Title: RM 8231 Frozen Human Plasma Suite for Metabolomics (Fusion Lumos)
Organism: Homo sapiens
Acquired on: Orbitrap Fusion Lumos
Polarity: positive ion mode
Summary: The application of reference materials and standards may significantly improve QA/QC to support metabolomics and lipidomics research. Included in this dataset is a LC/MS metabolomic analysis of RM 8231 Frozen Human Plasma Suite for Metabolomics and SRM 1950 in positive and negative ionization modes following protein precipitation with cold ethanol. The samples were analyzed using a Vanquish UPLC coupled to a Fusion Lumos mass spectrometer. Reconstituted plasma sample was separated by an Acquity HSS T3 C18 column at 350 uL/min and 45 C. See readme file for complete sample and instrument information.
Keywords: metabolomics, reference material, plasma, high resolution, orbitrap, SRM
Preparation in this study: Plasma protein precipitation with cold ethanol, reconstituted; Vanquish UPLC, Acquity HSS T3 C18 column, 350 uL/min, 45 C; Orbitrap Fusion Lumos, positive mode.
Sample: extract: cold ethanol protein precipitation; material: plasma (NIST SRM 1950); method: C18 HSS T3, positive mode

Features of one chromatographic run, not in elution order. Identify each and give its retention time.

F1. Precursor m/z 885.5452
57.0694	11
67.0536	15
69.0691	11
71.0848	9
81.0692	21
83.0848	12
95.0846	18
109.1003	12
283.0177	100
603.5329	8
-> Ion C45H83NaO13P+, likely [M+Na]+ of C45H83O13P; structure open. Likely class: Glycerophospholipids. Estimated probability 0.93. Eluted at 16.75 min.
Peak assignments: m/z 283.0177 C6H13NaO9P+; m/z 109.1003 C8H13+; m/z 95.0846 C7H11+; m/z 83.0848 C6H11+; m/z 81.0692 C6H9+; m/z 71.0848 C5H11+; m/z 69.0691 C5H9+; m/z 67.0536 C5H7+; m/z 57.0694 C4H9+

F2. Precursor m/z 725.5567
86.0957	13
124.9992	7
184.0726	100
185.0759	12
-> Lipid SM 36:4;O2 (C41H77N2O6P, [M+H]+); chains and positions are not fixed. Estimated probability 0.90. Eluted at 15.84 min.
Peak assignments: m/z 184.0726 C5H15NO4P+; m/z 124.9992 C2H6O4P+; m/z 86.0957 C5H12N+

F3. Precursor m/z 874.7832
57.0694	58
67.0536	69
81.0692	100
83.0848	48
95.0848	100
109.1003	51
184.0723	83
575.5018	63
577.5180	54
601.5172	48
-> Formula only (level 4): ion C55H104NO6+; adduct uncertain. Eluted at 16.03 min.
Peak assignments: m/z 601.5172 C39H69O4+; m/z 184.0723 C9H12O4+•; m/z 109.1003 C8H13+; m/z 95.0848 C7H11+; m/z 83.0848 C6H11+; m/z 81.0692 C6H9+; m/z 67.0536 C5H7+; m/z 57.0694 C4H9+

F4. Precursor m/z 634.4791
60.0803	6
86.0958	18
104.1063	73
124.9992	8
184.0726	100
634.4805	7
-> Ion C34H69NO7P+, likely [M+H]+ of C34H68NO7P; structure open. Likely class: Glycerophospholipids. Estimated probability 0.98. Eluted at 16.07 min.
Peak assignments: m/z 634.4805 precursor; m/z 184.0726 C5H15NO4P+; m/z 124.9992 C2H6O4P+; m/z 104.1063 C5H14NO+; m/z 86.0958 C5H12N+; m/z 60.0803 C3H10N+

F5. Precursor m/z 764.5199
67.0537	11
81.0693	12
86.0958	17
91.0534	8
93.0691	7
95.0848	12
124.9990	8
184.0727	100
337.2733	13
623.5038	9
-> The ion is C43H75NO8P+. Likely class: Glycerophospholipids. Estimated probability 1.00. Eluted at 17.14 min.
Peak assignments: m/z 337.2733 C24H35N+•; m/z 184.0727 C5H15NO4P+; m/z 124.9990 C2H6O4P+; m/z 95.0848 C7H11+; m/z 93.0691 C7H9+; m/z 91.0534 C7H7+; m/z 86.0958 C5H12N+; m/z 81.0693 C6H9+; m/z 67.0537 C5H7+

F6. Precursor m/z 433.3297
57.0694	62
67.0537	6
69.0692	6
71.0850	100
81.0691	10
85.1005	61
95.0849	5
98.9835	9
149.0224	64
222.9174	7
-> The ion is C27H45O4+. Likely class: Benzene and substituted derivatives. Estimated probability 1.00. Eluted at 16.03 min.
Peak assignments: m/z 149.0224 C8H5O3+; m/z 95.0849 C7H11+; m/z 85.1005 C6H13+; m/z 81.0691 C6H9+; m/z 71.0850 C5H11+; m/z 69.0692 C5H9+; m/z 67.0537 C5H7+; m/z 57.0694 C4H9+

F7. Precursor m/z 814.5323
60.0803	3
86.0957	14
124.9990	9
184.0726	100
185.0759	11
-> The ion is C45H78NNaO8P+. Likely class: Glycerophospholipids. Another ion of the same compound would help confirm this. Estimated probability 0.97. Eluted at 16.91 min.
Peak assignments: m/z 86.0957 C5H12N+

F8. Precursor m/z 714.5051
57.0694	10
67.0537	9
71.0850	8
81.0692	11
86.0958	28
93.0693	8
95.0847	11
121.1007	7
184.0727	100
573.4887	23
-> The ion is C39H73NO8P+. Likely class: Glycerophospholipids. Estimated probability 1.00. Eluted at 17.17 min.
Peak assignments: m/z 184.0727 C5H15NO4P+; m/z 121.1007 C9H13+; m/z 95.0847 C7H11+; m/z 93.0693 C7H9+; m/z 86.0958 C5H12N+; m/z 81.0692 C6H9+; m/z 71.0850 C5H11+; m/z 67.0537 C5H7+; m/z 57.0694 C4H9+

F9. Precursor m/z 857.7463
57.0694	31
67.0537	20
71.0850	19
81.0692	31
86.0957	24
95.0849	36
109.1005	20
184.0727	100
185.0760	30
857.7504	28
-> Level 3: SM 45:1;O2 | C50H101N2O6P | [M+H]+. Eluted at 16.75 min.
Peak assignments: m/z 857.7504 precursor; m/z 184.0727 C5H15NO4P+; m/z 109.1005 C8H13+; m/z 95.0849 C7H11+; m/z 86.0957 C5H12N+; m/z 81.0692 C6H9+; m/z 71.0850 C5H11+; m/z 67.0537 C5H7+; m/z 57.0694 C4H9+

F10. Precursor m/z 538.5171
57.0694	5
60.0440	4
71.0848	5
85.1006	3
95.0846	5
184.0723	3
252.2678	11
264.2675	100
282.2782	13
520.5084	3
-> ceramide; Cer 18:1;O2/16:0; C34H67NO3; [M+H]+. Eluted at 16.25 min.
Peak assignments: m/z 282.2782 C18H36NO+; m/z 264.2675 C18H34N+; m/z 252.2678 C17H34N+; m/z 95.0846 C7H11+; m/z 71.0848 C5H11+; m/z 60.0440 C2H6NO+; m/z 57.0694 C4H9+

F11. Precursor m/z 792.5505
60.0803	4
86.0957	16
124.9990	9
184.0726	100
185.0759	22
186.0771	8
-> The ion is C45H79NO8P+. Likely class: Glycerophospholipids. Estimated probability 0.99. Eluted at 16.90 min.
Peak assignments: m/z 184.0726 C5H15NO4P+; m/z 124.9990 C2H6O4P+; m/z 86.0957 C5H12N+

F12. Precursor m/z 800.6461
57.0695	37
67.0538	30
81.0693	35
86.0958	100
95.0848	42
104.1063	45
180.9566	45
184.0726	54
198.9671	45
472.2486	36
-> [M+H]+ of PC O-38:2, C46H90NO7P (rule-based lipid annotation). Eluted at 17.43 min.
Peak assignments: m/z 184.0726 C5H15NO4P+; m/z 104.1063 C5H14NO+; m/z 95.0848 C7H11+; m/z 86.0958 C5H12N+; m/z 81.0693 C6H9+; m/z 67.0538 C5H7+; m/z 57.0695 C4H9+

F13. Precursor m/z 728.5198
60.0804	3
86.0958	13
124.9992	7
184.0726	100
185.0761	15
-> phosphatidylcholine; PC 32:3; C40H74NO8P; [M+H]+. Eluted at 15.85 min.
Peak assignments: m/z 184.0726 C5H15NO4P+; m/z 124.9992 C2H6O4P+; m/z 86.0958 C5H12N+

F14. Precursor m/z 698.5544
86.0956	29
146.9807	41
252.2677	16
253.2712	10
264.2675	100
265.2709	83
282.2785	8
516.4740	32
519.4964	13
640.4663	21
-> Head-group and chain ions give hexosylceramide: HexCer 18:1;O2/16:1, C40H75NO8, [M+H]+. Double-bond positions are not determined. Eluted at 16.35 min.
Peak assignments: m/z 516.4740 C34H62NO2+; m/z 264.2675 C18H34N+; m/z 252.2677 C17H34N+

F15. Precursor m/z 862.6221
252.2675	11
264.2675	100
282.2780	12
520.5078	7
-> Level 3: C46H87NO13 | [M+H]+ | Hex2Cer 18:1;O2/16:0 or isomer. Belongs to dihexosylceramide. Eluted at 16.19 min.
Peak assignments: m/z 282.2780 C18H36NO+; m/z 264.2675 C18H34N+; m/z 252.2675 C17H34N+

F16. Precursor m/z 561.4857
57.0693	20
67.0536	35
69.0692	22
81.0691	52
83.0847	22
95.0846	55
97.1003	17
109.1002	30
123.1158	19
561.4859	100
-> The ion is C36H65O4+. Estimated probability 1.00. Eluted at 15.98 min.
Structure candidates for C36H66O5 [M+H-H2O]+, most likely first: CCCCCCC(O)CC=CCCCCCCCC(=O)OC(=O)CCCCCCCC=CCC(O)CCCCCC, p=0.04; CCCCCC=CCC(CCCCCCCCC(=O)O)OC(CC=CCCCCC)CCCCCCCCC(=O)O, p=0.04; CCCCCCC(CC=CCCCCCCCC(=O)O)OC(CC=CCCCCCCCC(=O)O)CCCCCC, p=0.04; CCCCCCC(O)CC=CCCCCCCCC(=O)OC(CC=CCCCCCCCC(=O)O)CCCCCC, p=0.03; other, p=0.85
Peak assignments: m/z 561.4859 precursor; m/z 123.1158 C9H15+; m/z 109.1002 C8H13+; m/z 97.1003 C7H13+; m/z 95.0846 C7H11+; m/z 83.0847 C6H11+; m/z 81.0691 C6H9+; m/z 69.0692 C5H9+; m/z 67.0536 C5H7+; m/z 57.0693 C4H9+

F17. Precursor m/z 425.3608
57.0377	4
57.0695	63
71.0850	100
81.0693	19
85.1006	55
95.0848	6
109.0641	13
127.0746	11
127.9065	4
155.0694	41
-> [M+H]+, C26H48O4, CC(C)CCCCCCOC(=O)C1CCCCC1C(=O)OCCCCCCC(C)C, DINCH [level 2]. Eluted at 16.25 min.
Peak assignments: m/z 155.0694 C8H11O3+; m/z 127.0746 C7H11O2+; m/z 109.0641 C7H9O+; m/z 85.1006 C6H13+; m/z 81.0693 C6H9+; m/z 71.0850 C5H11+; m/z 57.0695 C4H9+

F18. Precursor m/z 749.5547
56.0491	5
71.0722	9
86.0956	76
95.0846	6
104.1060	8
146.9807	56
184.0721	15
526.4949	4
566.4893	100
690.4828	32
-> Ion C41H79N2NaO6P+, likely [M+Na]+ of C41H79N2O6P; structure open. Likely class: Sphingolipids. Estimated probability 0.96. Eluted at 16.39 min.
Peak assignments: m/z 566.4893 C38H64NO2+; m/z 526.4949 C36H64NO+; m/z 146.9807 C2H5NaO4P+; m/z 104.1060 C5H14NO+; m/z 95.0846 C7H11+; m/z 86.0956 C5H12N+; m/z 56.0491 C3H6N+

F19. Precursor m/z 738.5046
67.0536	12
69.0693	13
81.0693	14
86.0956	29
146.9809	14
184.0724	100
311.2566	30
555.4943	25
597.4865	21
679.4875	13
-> The ion is C41H73NO8P+. Likely class: Glycerophospholipids. Estimated probability 0.99. Eluted at 16.77 min.
Peak assignments: m/z 679.4875 C39H70NO6P+•; m/z 555.4943 C34H67O5+; m/z 311.2566 C19H35O3+; m/z 184.0724 C5H15NO4P+; m/z 86.0956 C5H12N+; m/z 81.0693 C6H9+; m/z 69.0693 C5H9+; m/z 67.0536 C5H7+

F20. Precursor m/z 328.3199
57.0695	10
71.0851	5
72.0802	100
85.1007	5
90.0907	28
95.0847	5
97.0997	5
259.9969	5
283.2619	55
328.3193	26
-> Level 3: related to the [M+H]+ ion of Palmitoylethanolamide, CCCCCCCCCCCCCCCC(=O)NCCO, with +C2H4 (+28.0313 Da). Likely C20H41NO2, observed as [M+H]+. The formula is firmer than the structure. Eluted at 19.25 min.
Peak assignments: m/z 328.3193 precursor; m/z 283.2619 C18H35O2+ loss of C2H7N; m/z 97.0997 C7H13+; m/z 95.0847 C7H11+; m/z 90.0907 C4H12NO+; m/z 85.1007 C6H13+; m/z 72.0802 C4H10N+; m/z 71.0851 C5H11+; m/z 57.0695 C4H9+

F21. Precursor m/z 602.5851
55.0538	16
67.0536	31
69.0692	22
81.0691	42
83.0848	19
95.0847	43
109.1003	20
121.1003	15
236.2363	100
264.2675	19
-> The ion is C40H76NO2+. Likely class: Sphingolipids. Estimated probability 0.99. Eluted at 15.77 min.
Peak assignments: m/z 264.2675 C18H34N+; m/z 236.2363 C16H30N+; m/z 121.1003 C9H13+; m/z 109.1003 C8H13+; m/z 95.0847 C7H11+; m/z 83.0848 C6H11+; m/z 81.0691 C6H9+; m/z 69.0692 C5H9+; m/z 67.0536 C5H7+; m/z 55.0538 C4H7+

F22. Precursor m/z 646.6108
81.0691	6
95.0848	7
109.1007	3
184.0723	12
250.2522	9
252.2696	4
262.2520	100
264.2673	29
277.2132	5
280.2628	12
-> Ion C42H80NO3+, likely [M+H]+ of C42H79NO3; structure open. Estimated probability 0.96. Eluted at 16.67 min.
Peak assignments: m/z 264.2673 C18H34N+; m/z 262.2520 C18H32N+; m/z 95.0848 C7H11+; m/z 81.0691 C6H9+
